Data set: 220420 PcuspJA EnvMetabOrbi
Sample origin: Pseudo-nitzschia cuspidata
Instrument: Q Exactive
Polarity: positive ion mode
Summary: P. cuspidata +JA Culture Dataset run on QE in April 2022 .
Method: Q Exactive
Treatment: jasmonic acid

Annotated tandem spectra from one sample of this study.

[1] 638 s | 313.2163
79.0544[61] C6H7+ | 81.0701[37] C6H9+ | 91.0543[40] C7H7+ | 93.0700[43] C7H9+ | 95.0492[27] C6H7O+ |
105.0701[40] C8H9+ | 117.0700[42] C9H9+ (loss of C12H20O2) | 119.0856[27] C9H11+ (loss of C12H18O2) | 121.1012[24] | 129.0698[38] C10H9+ (loss of C11H20O2) |
131.0856[26] C10H11+ (loss of C11H18O2) | 133.1012[25] | 143.0853[25] C11H11+ (loss of C10H18O2) | 145.0650[29] C10H9O+ (loss of C11H20O) | 155.0862[28] C12H11+ (loss of C9H18O2) |
157.1010[25] C12H13+ (loss of C9H16O2) | 159.1169[27] | 169.1009[35] C13H13+ (loss of C8H16O2) | 171.1163[25] C13H15+ (loss of C8H14O2) | 185.0602[25] C12H9O2+ (loss of C9H20) |
197.0963[24] C14H13O+ (loss of C7H16O) | 197.1324[28] C15H17+ (loss of C6H12O2) | 203.0703[41] | 253.1950[100] C19H25+ (loss of C2H4O2) | 263.1786[25] |
267.1742[64] C19H23O+ (loss of C2H6O) | 281.1895[37] C20H25O+ (loss of CH4O) | 313.2163[88] C21H29O2+ precursor
Interpretation: The ion is C21H29O2+.

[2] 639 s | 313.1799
79.0544[16] C6H7+ | 81.0700[11] C6H9+ | 91.0543[11] C7H7+ | 93.0701[19] C7H9+ | 95.0491[9] C6H7O+ |
95.0855[11] C7H11+ | 105.0698[12] C8H9+ | 109.1011[10] C8H13+ | 117.0699[12] C9H9+ (loss of C11H16O3) | 119.0854[10] C9H11+ (loss of C11H14O3) |
121.1013[17] | 123.0806[17] | 129.0700[13] C10H9+ (loss of C10H16O3) | 131.0860[12] C10H11+ (loss of C10H14O3) | 141.0910[9] C8H13O2+ (loss of C12H12O) |
155.0858[9] C12H11+ (loss of C8H14O3) | 157.1014[11] C12H13+ (loss of C8H12O3) | 159.1172[10] | 169.1015[10] C13H13+ (loss of C7H12O3) | 171.1168[12] C13H15+ (loss of C7H10O3) |
185.1324[9] C14H17+ (loss of C6H8O3) | 187.1112[9] C13H15O+ (loss of C7H10O2) | 197.1329[10] C15H17+ (loss of C5H8O3) | 203.0703[11] C12H11O3+ (loss of C8H14) | 253.1953[27] |
267.1745[20] C19H23O+ (loss of CH2O2) | 281.1898[17] | 313.1800[100] C20H25O3+ precursor
Interpretation: The ion is C20H25O3+.

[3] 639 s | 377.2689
101.0598[3] | 121.1012[11] | 123.0805[100] | 139.1117[3] | 141.0910[3] |
163.1118[3] | 181.1224[15] C11H17O2+ (loss of C12H20O2)
Interpretation: The ion is C23H37O4+.

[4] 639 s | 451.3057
95.0855[4] C7H11+ | 97.0648[5] C6H9O+ | 99.0806[2] | 101.0598[6] C5H9O2+ | 109.1013[6] C8H13+ |
111.0805[2] | 119.0858[3] | 121.1012[10] | 123.0805[100] | 123.1164[2] |
137.0961[14] | 139.0755[23] C8H11O2+ | 139.1118[2] | 141.0910[17] C8H13O2+ | 159.1169[5] |
163.1121[4] | 177.1275[5] C12H17O+ | 179.1068[6] C11H15O2+ | 181.1224[7] C11H17O2+ | 197.1173[8] C11H17O3+ |
201.1273[2] | 219.1378[5] C14H19O2+ | 237.1484[7] C14H21O3+ | 255.1589[4] | 277.1800[7] C17H25O3+ (loss of C9H18O3) |
295.1906[3]
Interpretation: Best ion formula, uncertain: C26H43O6+.

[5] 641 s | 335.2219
83.0859[5] C6H11+ | 93.0699[8] C7H9+ | 95.0855[12] C7H11+ | 97.0648[5] C6H9O+ | 107.0853[9] C8H11+ |
109.0646[5] C7H9O+ | 109.1012[16] C8H13+ | 119.0855[11] C9H11+ | 121.1011[17] | 123.0804[100] |
123.1167[7] C9H15+ | 133.1015[7] | 135.0803[5] C9H11O+ | 135.1167[5] C10H15+ | 137.0961[22] |
139.0752[28] C8H11O2+ (loss of C12H20O2) | 139.1118[6] C9H15O+ (loss of C11H16O3) | 149.0959[7] C10H13O+ (loss of C10H18O3) | 159.1171[7] | 161.0962[5] C11H13O+ (loss of C9H18O3) |
161.1326[4] C12H17+ (loss of C8H14O4) | 163.1117[8] C11H15O+ (loss of C9H16O3) | 179.1068[8] C11H15O2+ (loss of C9H16O2) | 197.1178[7] C11H17O3+ (loss of C9H14O) | 303.1954[5] C19H27O3+ (loss of CH4O) |
316.2865[4] | 317.2112[5] C20H29O3+ (loss of H2O) | 335.2217[25] C20H31O4+ precursor
Interpretation: The ion is C20H31O4+.

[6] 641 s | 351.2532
81.0701[18] C6H9+ | 85.0647[11] C5H9O+ | 93.0700[15] C7H9+ | 95.0856[34] C7H11+ | 97.0652[26] C6H9O+ |
101.0597[10] C5H9O2+ | 107.0857[28] C8H11+ | 109.1014[35] C8H13+ | 119.0858[20] C9H11+ | 121.1013[34] |
123.0805[100] | 123.1168[17] C9H15+ | 125.0961[15] C8H13O+ | 133.1014[17] | 135.1169[15] C10H15+ |
137.0967[20] | 145.1015[13] C11H13+ | 149.0962[47] C10H13O+ | 149.1324[10] C11H17+ | 151.1118[24] C10H15O+ |
155.1068[18] C9H15O2+ (loss of C12H20O2) | 159.1171[11] | 163.1111[20] C11H15O+ (loss of C10H20O3) | 177.1272[10] C12H17O+ (loss of C9H18O3) | 181.1220[17] C11H17O2+ (loss of C10H18O2) |
195.1386[17] C12H19O2+ (loss of C9H16O2) | 319.2269[89] C20H31O3+ (loss of CH4O) | 351.2552[40] C21H35O4+ precursor
Interpretation: Ion C21H35O4+, likely [M+H]+ of C21H34O4; structure open.

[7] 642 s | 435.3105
99.0806[2] | 101.0598[5] C5H9O2+ | 121.1013[14] | 123.0805[100] | 139.1116[3] |
141.0911[20] C8H13O2+ | 163.1119[3] | 181.1224[12] C11H17O2+ | 203.1431[2] | 221.1539[4] C14H21O2+ |
227.1433[3] | 239.1641[3]
Interpretation: Best ion formula, uncertain: C26H43O5+.

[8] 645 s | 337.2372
81.0701[6] C6H9+ | 85.0649[5] C5H9O+ | 89.0598[4] | 93.0699[4] | 95.0856[6] C7H11+ |
107.0857[7] C8H11+ | 109.0650[5] C7H9O+ | 109.1013[6] C8H13+ | 111.0802[5] C7H11O+ | 121.1014[8] |
123.0805[21] | 123.1167[3] | 133.1012[3] | 135.0806[3] | 137.0960[5] |
139.1119[3] | 149.0962[15] C10H13O+ (loss of C10H20O3) | 151.0972[7] C6H15O4+ (loss of C14H18) | 151.1109[6] C10H15O+ (loss of C10H18O3) | 152.1000[3] |
163.1123[3] | 177.1275[3] | 181.1225[3] | 221.1539[100] C14H21O2+ (loss of C6H12O2) | 263.2011[3] |
305.2113[26] C19H29O3+ (loss of CH4O) | 319.2260[3] | 337.2392[22] C20H33O4+ precursor
Interpretation: The ion is C20H33O4+.

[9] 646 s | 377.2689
101.0599[3] | 121.1013[12] | 123.0806[100] | 139.1118[2] | 141.0912[3] |
163.1119[3] | 181.1225[13] C11H17O2+ (loss of C12H20O2)
Interpretation: The ion is C23H37O4+.

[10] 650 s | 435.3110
101.0599[5] C5H9O2+ | 121.1013[11] | 123.0806[100] | 139.1120[3] | 141.0911[12] C8H13O2+ |
163.1118[3] | 181.1225[16] C11H17O2+ | 239.1644[5] C14H23O3+ (loss of C12H20O2)
Interpretation: Best ion formula, uncertain: C26H43O5+.

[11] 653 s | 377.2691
89.0599[5] | 101.0598[3] | 121.1013[10] | 123.0806[100] | 133.0860[2] |
139.1117[3] | 163.1119[4] C11H15O+ | 181.1225[13] C11H17O2+ (loss of C12H20O2) | 195.1230[2]
Interpretation: The ion is C23H37O4+.

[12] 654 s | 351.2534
81.0701[10] C6H9+ | 85.0649[9] C5H9O+ | 89.0598[85] | 90.0630[20] | 93.0699[17] C7H9+ |
95.0856[11] C7H11+ | 99.0805[10] C6H11O+ | 105.0698[7] C8H9+ | 107.0857[15] C8H11+ | 109.1012[7] C8H13+ |
119.0856[7] C9H11+ | 123.0806[11] | 133.0861[15] | 133.1013[6] | 134.0896[6] |
135.0805[7] C9H11O+ | 137.0964[6] | 147.1167[7] C11H15+ | 151.0967[100] C6H15O4+ | 152.1000[47] |
163.1117[7] C11H15O+ (loss of C10H20O3) | 165.1275[8] C11H17O+ (loss of C10H18O3) | 171.1171[10] C13H15+ (loss of C8H20O4) | 189.1276[6] C13H17O+ (loss of C8H18O3) | 191.1427[6] C13H19O+ (loss of C8H16O3) |
287.2005[6] C19H27O2+ (loss of C2H8O2) | 319.2273[45] C20H31O3+ (loss of CH4O) | 351.2557[35] C21H35O4+ precursor
Interpretation: Ion C21H35O4+, likely [M+H]+ of C21H34O4; structure open.

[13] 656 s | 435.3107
101.0598[5] C5H9O2+ | 121.1012[11] | 123.0806[100] | 139.1119[4] C9H15O+ | 141.0912[16] C8H13O2+ |
163.1119[2] | 181.1225[12] C11H17O2+ | 221.1534[4] C14H21O2+ | 239.1643[4] C14H23O3+ (loss of C12H20O2)
Interpretation: Best ion formula, uncertain: C26H43O5+.

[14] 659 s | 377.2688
101.0598[3] | 121.1015[12] | 123.0805[100] | 139.1117[3] | 163.1122[5] C11H15O+ |
181.1226[13] C11H17O2+ (loss of C12H20O2) | 239.1643[2]
Interpretation: The ion is C23H37O4+.

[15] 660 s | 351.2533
79.0544[4] C6H7+ | 81.0702[10] C6H9+ | 93.0699[6] C7H9+ | 95.0857[10] C7H11+ | 107.0857[12] C8H11+ |
109.1013[9] C8H13+ | 111.0442[16] C6H7O2+ | 119.0855[5] C9H11+ | 121.1013[10] | 123.0803[6] |
133.1014[9] | 135.1171[11] C10H15+ | 137.0600[5] C8H9O2+ | 137.0960[8] | 147.1168[6] C11H15+ |
149.0962[11] C10H13O+ | 151.0754[5] C9H11O2+ | 151.1120[9] C10H15O+ | 153.0913[12] C9H13O2+ (loss of C12H22O2) | 163.1118[6] C11H15O+ (loss of C10H20O3) |
179.1067[5] C11H15O2+ (loss of C10H20O2) | 277.2166[74] C18H29O2+ (loss of C3H6O2) | 291.2322[21] C19H31O2+ (loss of C2H4O2) | 301.2176[5] | 319.2272[100] C20H31O3+ (loss of CH4O) |
323.2583[23] C20H35O3+ (loss of CO) | 333.2422[12] C21H33O3+ (loss of H2O) | 351.2538[56] C21H35O4+ precursor
Interpretation: The ion is C21H35O4+.

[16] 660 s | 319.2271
79.0630[6] | 83.0857[5] C6H11+ | 84.0427[5] | 91.0546[6] C7H7+ | 95.0859[10] C7H11+ |
99.9729[5] | 109.0654[6] C7H9O+ | 121.0646[11] C8H9O+ (loss of C12H22O2) | 121.1013[9] | 123.0805[64] |
135.0806[12] C9H11O+ (loss of C11H20O2) | 145.1013[9] C11H13+ (loss of C9H18O3) | 149.0965[39] C10H13O+ (loss of C10H18O2) | 163.1121[19] C11H15O+ (loss of C9H16O2) | 316.2112[7] |
316.2511[13] | 319.2274[100] C20H31O3+ precursor
Interpretation: The ion is C20H31O3+.
Candidates for C20H30O3 [M+H]+, with the chance of each: COC1=CCC2=C(CCC3C2CCC2(C)C3CC(C)(O)C2O)C1 (0.30); other (0.70)

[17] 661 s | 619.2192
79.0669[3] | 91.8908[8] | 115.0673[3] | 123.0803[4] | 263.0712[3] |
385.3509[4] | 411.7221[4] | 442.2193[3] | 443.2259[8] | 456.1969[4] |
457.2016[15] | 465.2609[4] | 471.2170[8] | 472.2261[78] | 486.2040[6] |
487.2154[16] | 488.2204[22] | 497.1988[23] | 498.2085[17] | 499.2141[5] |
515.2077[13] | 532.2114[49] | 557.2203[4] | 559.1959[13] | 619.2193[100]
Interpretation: Unknown.

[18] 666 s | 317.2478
81.0701[20] C6H9+ | 91.0543[45] C7H7+ | 93.0701[18] C7H9+ | 95.0859[17] C7H11+ | 105.0700[36] C8H9+ |
117.0702[23] C9H9+ | 119.0859[30] C9H11+ (loss of C12H22O2) | 131.0857[27] C10H11+ (loss of C11H22O2) | 133.1014[20] | 141.0705[16] C11H9+ (loss of C10H24O2) |
145.1014[21] C11H13+ (loss of C10H20O2) | 147.1170[13] C11H15+ (loss of C10H18O2) | 159.1168[16] | 169.1010[22] C13H13+ (loss of C8H20O2) | 171.1172[14] C13H15+ (loss of C8H18O2) |
173.1324[14] C13H17+ (loss of C8H16O2) | 175.1485[13] C13H19+ (loss of C8H14O2) | 183.1176[34] | 187.1485[13] C14H19+ (loss of C7H14O2) | 189.1643[15] C14H21+ (loss of C7H12O2) |
197.1329[12] | 201.1279[15] C14H17O+ (loss of C7H16O) | 201.1642[24] C15H21+ (loss of C6H12O2) | 243.2113[13] C18H27+ (loss of C3H6O2) | 257.1897[14] C18H25O+ (loss of C3H8O) |
267.2114[48] C20H27+ (loss of CH6O2) | 285.2216[50] C20H29O+ (loss of CH4O) | 317.2477[100] C21H33O2+ precursor
Interpretation: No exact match. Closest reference: FA 20:4;O ([M+H-H2O]+ 303.2319), shifted by +14.0157 (+CH2). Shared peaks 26, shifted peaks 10. Ion formula C21H33O2+. Most simply one more CH2 (methylated form or homolog), position undetermined. The scaffold is a hypothesis.

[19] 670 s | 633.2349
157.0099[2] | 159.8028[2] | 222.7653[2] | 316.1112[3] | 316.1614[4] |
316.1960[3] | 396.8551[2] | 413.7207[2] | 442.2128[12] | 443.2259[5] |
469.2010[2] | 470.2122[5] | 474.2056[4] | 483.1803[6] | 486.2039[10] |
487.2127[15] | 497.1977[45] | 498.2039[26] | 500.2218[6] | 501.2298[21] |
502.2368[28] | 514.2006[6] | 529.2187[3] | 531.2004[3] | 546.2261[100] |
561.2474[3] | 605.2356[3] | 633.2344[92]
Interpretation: Not annotated.

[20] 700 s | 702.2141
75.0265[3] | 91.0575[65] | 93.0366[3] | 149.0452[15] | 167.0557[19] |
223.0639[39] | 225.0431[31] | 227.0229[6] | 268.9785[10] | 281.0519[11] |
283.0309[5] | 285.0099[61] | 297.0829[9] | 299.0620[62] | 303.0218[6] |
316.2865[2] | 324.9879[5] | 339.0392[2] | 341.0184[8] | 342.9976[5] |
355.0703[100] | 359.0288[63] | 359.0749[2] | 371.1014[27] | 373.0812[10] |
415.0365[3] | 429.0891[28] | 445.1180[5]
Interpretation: Not annotated.

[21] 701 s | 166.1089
83.0241[6] | 84.0274[4] | 84.0446[2] | 124.0870[19] C6H10N3+ (loss of CH2N2) | 125.0545[2] |
125.0823[100] C5H9N4+ (loss of C2H3N) | 149.0821[17] C7H9N4+ (loss of NH3) | 166.1091[33] C7H12N5+ precursor
Interpretation: The ion is C7H12N5+.

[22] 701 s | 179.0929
95.0605[22] C5H7N2+ (loss of C3H4N2O) | 97.0398[18] C4H5N2O+ (loss of C4H6N2) | 110.0715[3] | 120.0556[4] | 122.0715[2] |
137.0823[100] C6H9N4+ (loss of C2H2O) | 138.0667[5] C6H8N3O+ (loss of C2H3N) | 138.0858[2] | 138.1026[2] | 161.0823[2] |
162.0864[2] | 162.1027[2] | 179.0931[22] C8H11N4O+ precursor
Interpretation: The ion is C8H11N4O+.
